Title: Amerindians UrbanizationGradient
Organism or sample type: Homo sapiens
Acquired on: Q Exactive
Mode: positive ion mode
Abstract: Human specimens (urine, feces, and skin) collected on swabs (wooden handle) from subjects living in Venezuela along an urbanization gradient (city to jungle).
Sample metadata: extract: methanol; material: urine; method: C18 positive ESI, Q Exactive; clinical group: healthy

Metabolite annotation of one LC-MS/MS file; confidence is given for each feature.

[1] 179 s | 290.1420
- 67.0547:18 <C5H7+>
- 81.0702:19 <C6H9+>
- 85.0287:9 <C4H5O2+>
- 93.0701:8 <C7H9+>
- 105.0701:10 <C8H9+>
- 107.0857:26 <C8H11+>
- 109.1014:100 <C8H13+>
- 122.0272:20 <C3H8NO2S+>
- 123.1170:10 <C9H15+>
- 132.0116:8 <C4H6NO2S+>
- 133.1014:39 <C10H13+>
- 151.1121:22 <C10H15O+>
- 175.0757:8 <C11H11O2+>
- 184.1158:10 <C10H18NS+>
- 230.1213:21 <C11H20NO2S+>
- 244.1370:16 <C12H22NO2S+>
- 273.1147:10 <C13H21O4S+>
- 290.1422:25 <C13H24NO4S+ (precursor)>
ID: Likely formula C13H23NO4S ([M+H]+, ion C13H24NO4S+). Confidence 0.93.

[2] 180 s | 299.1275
- 85.0287:8
- 105.0701:3 <C8H9+>
- 107.0493:82 <C7H7O+ from *Cc1cccc(O)c1>
- 108.0526:2
- 121.0650:4 <C8H9O+>
- 133.0650:100 <C9H9O+>
- 134.0683:4
- 145.0650:11 <C10H9O+>
- 149.0600:8 <C9H9O2+>
- 159.0808:5 <C11H11O+>
- 235.1122:4 <C17H15O+>
- 245.0964:9 <C18H13O+>
- 248.0834:2
- 263.1068:19 <C18H15O2+>
- 281.1171:10 <C18H17O3+>
- 299.1269:3 <C18H19O4+ (precursor)>
ID: [M+H]+ of Enterolactone (C18H18O4); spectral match. O=C1OCC(Cc2cccc(O)c2)C1Cc1cccc(O)c1. Belongs to Furanoid lignans.

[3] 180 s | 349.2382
- 81.0702:8 <C6H9+>
- 85.0287:85 <C4H5O2+>
- 95.0857:9 <C7H11+>
- 107.0857:9 <C8H11+>
- 125.0235:44 <C6H5O3+>
- 130.0501:9
- 161.0965:14 <C11H13O+>
- 175.1121:12 <C12H15O+>
- 207.0655:18 <C11H11O4+>
- 253.1954:30 <C19H25+>
- 271.2058:46 <C19H27O+>
- 283.2057:16 <C20H27O+>
- 291.0864:14
- 295.2054:22 <C21H27O+>
- 301.2161:24 <C20H29O2+>
- 313.2160:27 <C21H29O2+>
- 331.2270:100 <C21H31O3+>
- 349.2379:12 <C21H33O4+ (precursor)>
ID: The ion is C21H33O4+. Confidence 1.00.
